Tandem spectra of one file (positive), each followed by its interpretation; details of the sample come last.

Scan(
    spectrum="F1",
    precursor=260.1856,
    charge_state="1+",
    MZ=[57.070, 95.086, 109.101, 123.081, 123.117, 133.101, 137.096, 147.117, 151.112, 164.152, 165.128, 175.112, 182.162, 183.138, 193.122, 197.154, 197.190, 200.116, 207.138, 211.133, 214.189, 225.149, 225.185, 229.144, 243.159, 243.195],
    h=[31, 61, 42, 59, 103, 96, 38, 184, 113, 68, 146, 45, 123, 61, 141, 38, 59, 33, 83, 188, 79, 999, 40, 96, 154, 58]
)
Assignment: The ion is C13H26NO4+. RT = 19.0 min.
Peak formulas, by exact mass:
- 243.159: C13H23O4+
- 229.144: C12H21O4+
- 225.149: C13H21O3+
- 211.133: C12H19O3+
- 207.138: C13H19O2+
- 193.122: C12H17O2+
- 183.138: C11H19O2+
- 175.112: C12H15O+
- 165.128: C11H17O+
- 151.112: C10H15O+
- 147.117: C11H15+
- 133.101: C10H13+
- 123.117: C9H15+
- 123.081: C8H11O+
- 109.101: C8H13+
- 95.086: C7H11+

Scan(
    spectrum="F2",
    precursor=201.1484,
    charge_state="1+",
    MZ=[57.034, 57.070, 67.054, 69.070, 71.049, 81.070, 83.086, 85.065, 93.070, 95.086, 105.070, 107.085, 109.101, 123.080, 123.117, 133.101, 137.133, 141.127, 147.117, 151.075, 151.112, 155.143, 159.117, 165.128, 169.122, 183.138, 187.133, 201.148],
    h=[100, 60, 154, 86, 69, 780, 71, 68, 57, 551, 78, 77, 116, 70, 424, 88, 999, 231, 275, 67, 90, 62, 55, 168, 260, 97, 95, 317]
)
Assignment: The ion is C11H21O3+. RT = 19.1 min.
Peak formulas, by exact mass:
- 201.148: C11H21O3+ precursor
- 187.133: C10H19O3+
- 183.138: C11H19O2+
- 169.122: C10H17O2+
- 165.128: C11H17O+
- 155.143: C10H19O+
- 151.112: C10H15O+
- 147.117: C11H15+
- 141.127: C9H17O+
- 137.133: C10H17+
- 133.101: C10H13+
- 123.117: C9H15+
- 123.080: C8H11O+
- 109.101: C8H13+
- 107.085: C8H11+
- 105.070: C8H9+
- 95.086: C7H11+
- 93.070: C7H9+
- 85.065: C5H9O+
- 83.086: C6H11+
- 81.070: C6H9+
- 71.049: C4H7O+
- 69.070: C5H9+
- 67.054: C5H7+
- 57.070: C4H9+
- 57.034: C3H5O+

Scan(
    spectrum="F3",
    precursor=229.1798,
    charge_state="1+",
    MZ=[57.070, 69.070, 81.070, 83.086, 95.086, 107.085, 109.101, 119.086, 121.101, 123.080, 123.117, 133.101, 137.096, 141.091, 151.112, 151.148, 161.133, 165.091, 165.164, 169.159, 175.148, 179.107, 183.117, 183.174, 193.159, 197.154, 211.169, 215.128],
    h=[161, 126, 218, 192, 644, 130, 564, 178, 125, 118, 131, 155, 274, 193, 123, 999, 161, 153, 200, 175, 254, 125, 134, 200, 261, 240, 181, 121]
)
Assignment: Ion C13H25O3+, likely [M+H]+ of C13H24O3; structure open. RT = 19.1 min.
Peak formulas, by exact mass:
- 211.169: C13H23O2+
- 197.154: C12H21O2+
- 193.159: C13H21O+
- 183.174: C12H23O+
- 175.148: C13H19+
- 169.159: C11H21O+
- 165.164: C12H21+
- 161.133: C12H17+
- 151.148: C11H19+
- 151.112: C10H15O+
- 141.091: C8H13O2+
- 133.101: C10H13+
- 123.117: C9H15+
- 123.080: C8H11O+
- 121.101: C9H13+
- 119.086: C9H11+
- 109.101: C8H13+
- 107.085: C8H11+
- 95.086: C7H11+
- 83.086: C6H11+
- 81.070: C6H9+
- 69.070: C5H9+
- 57.070: C4H9+

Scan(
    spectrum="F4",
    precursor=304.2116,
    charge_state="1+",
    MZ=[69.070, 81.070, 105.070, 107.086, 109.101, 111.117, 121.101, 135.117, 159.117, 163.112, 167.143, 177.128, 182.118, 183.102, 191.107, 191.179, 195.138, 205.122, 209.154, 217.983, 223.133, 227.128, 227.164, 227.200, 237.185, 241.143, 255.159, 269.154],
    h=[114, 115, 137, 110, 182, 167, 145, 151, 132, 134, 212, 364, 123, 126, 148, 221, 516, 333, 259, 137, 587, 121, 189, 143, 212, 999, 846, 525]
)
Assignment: Ion C15H30NO5+, likely [M+NH4]+ of C15H26O5; structure open. RT = 19.1 min.
Peak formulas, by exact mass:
- 255.159: C14H23O4+
- 241.143: C13H21O4+
- 227.200: C14H27O2+
- 227.164: C13H23O3+
- 227.128: C12H19O4+
- 223.133: C13H19O3+
- 209.154: C13H21O2+
- 205.122: C13H17O2+
- 195.138: C12H19O2+
- 191.179: C14H23+
- 191.107: C12H15O2+
- 177.128: C12H17O+
- 167.143: C11H19O+
- 163.112: C11H15O+
- 159.117: C12H15+
- 135.117: C10H15+
- 121.101: C9H13+
- 111.117: C8H15+
- 109.101: C8H13+
- 107.086: C8H11+
- 105.070: C8H9+
- 81.070: C6H9+
- 69.070: C5H9+

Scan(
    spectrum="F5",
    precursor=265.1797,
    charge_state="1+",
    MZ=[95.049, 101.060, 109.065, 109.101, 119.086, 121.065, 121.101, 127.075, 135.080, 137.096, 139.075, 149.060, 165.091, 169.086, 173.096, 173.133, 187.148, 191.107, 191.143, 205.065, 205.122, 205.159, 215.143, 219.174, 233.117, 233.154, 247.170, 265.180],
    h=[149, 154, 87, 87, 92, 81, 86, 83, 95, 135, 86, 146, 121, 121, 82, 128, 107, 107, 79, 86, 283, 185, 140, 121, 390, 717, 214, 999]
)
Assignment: The ion is C16H25O3+. RT = 19.1 min.
Peak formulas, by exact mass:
- 265.180: C16H25O3+ precursor
- 247.170: C16H23O2+
- 233.154: C15H21O2+
- 219.174: C15H23O+
- 215.143: C15H19O+
- 205.159: C14H21O+
- 205.122: C13H17O2+
- 191.143: C13H19O+
- 191.107: C12H15O2+
- 187.148: C14H19+
- 173.133: C13H17+
- 169.086: C9H13O3+
- 165.091: C10H13O2+
- 149.060: C9H9O2+
- 139.075: C8H11O2+
- 137.096: C9H13O+
- 135.080: C9H11O+
- 127.075: C7H11O2+
- 121.101: C9H13+
- 121.065: C8H9O+
- 119.086: C9H11+
- 109.101: C8H13+
- 109.065: C7H9O+
- 101.060: C5H9O2+
- 95.049: C6H7O+

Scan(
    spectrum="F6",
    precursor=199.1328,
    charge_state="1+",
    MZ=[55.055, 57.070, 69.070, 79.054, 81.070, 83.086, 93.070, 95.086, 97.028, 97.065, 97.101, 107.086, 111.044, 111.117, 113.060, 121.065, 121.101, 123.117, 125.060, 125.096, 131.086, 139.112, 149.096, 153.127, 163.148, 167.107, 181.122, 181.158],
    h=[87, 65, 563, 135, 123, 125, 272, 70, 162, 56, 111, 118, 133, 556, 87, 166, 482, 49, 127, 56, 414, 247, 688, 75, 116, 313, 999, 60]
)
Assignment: The ion is C11H19O3+. RT = 19.1 min.
Peak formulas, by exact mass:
- 181.122: C11H17O2+
- 167.107: C10H15O2+
- 153.127: C10H17O+
- 149.096: C10H13O+
- 139.112: C9H15O+
- 131.086: C10H11+
- 125.096: C8H13O+
- 125.060: C7H9O2+
- 123.117: C9H15+
- 121.101: C9H13+
- 121.065: C8H9O+
- 113.060: C6H9O2+
- 111.117: C8H15+
- 111.044: C6H7O2+
- 107.086: C8H11+
- 97.101: C7H13+
- 97.065: C6H9O+
- 97.028: C5H5O2+
- 95.086: C7H11+
- 93.070: C7H9+
- 83.086: C6H11+
- 81.070: C6H9+
- 79.054: C6H7+
- 69.070: C5H9+
- 57.070: C4H9+
- 55.055: C4H7+

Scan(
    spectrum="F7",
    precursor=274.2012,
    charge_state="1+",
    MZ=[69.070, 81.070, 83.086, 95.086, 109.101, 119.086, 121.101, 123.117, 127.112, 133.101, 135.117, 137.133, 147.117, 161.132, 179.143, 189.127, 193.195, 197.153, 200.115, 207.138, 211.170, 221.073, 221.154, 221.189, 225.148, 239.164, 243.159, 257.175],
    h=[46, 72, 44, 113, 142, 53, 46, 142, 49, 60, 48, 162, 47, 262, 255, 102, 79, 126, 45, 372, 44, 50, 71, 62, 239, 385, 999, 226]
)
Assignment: The ion is C14H28NO4+. RT = 19.1 min.
Peak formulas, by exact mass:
- 257.175: C14H25O4+
- 243.159: C13H23O4+
- 239.164: C14H23O3+
- 225.148: C13H21O3+
- 221.154: C14H21O2+
- 211.170: C13H23O2+
- 207.138: C13H19O2+
- 197.153: C12H21O2+
- 189.127: C13H17O+
- 179.143: C12H19O+
- 161.132: C12H17+
- 147.117: C11H15+
- 137.133: C10H17+
- 135.117: C10H15+
- 133.101: C10H13+
- 127.112: C8H15O+
- 123.117: C9H15+
- 121.101: C9H13+
- 119.086: C9H11+
- 109.101: C8H13+
- 95.086: C7H11+
- 83.086: C6H11+
- 81.070: C6H9+
- 69.070: C5H9+

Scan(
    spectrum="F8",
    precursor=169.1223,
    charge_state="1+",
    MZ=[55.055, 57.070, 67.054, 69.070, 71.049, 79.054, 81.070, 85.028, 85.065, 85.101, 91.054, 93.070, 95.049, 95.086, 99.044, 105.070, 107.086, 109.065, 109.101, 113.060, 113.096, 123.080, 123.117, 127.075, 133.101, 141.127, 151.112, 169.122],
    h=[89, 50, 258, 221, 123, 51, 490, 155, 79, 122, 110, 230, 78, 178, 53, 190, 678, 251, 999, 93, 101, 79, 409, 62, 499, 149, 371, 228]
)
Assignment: The ion is C10H17O2+. Co-elutes with F2, which gives this ion as a fragment: possibly formed in the source. RT = 19.1 min.
Peak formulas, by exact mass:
- 169.122: C10H17O2+ precursor
- 151.112: C10H15O+
- 141.127: C9H17O+
- 133.101: C10H13+
- 127.075: C7H11O2+
- 123.117: C9H15+
- 123.080: C8H11O+
- 113.096: C7H13O+
- 113.060: C6H9O2+
- 109.101: C8H13+
- 109.065: C7H9O+
- 107.086: C8H11+
- 105.070: C8H9+
- 99.044: C5H7O2+
- 95.086: C7H11+
- 95.049: C6H7O+
- 93.070: C7H9+
- 91.054: C7H7+
- 85.101: C6H13+
- 85.065: C5H9O+
- 85.028: C4H5O2+
- 81.070: C6H9+
- 79.054: C6H7+
- 71.049: C4H7O+
- 69.070: C5H9+
- 67.054: C5H7+
- 57.070: C4H9+
- 55.055: C4H7+

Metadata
Source given for the study: environmental samples
Method: laboratory 24
Material: algae extract 5% in marine DOM
Extract: PPL solid-phase extraction
Dataset: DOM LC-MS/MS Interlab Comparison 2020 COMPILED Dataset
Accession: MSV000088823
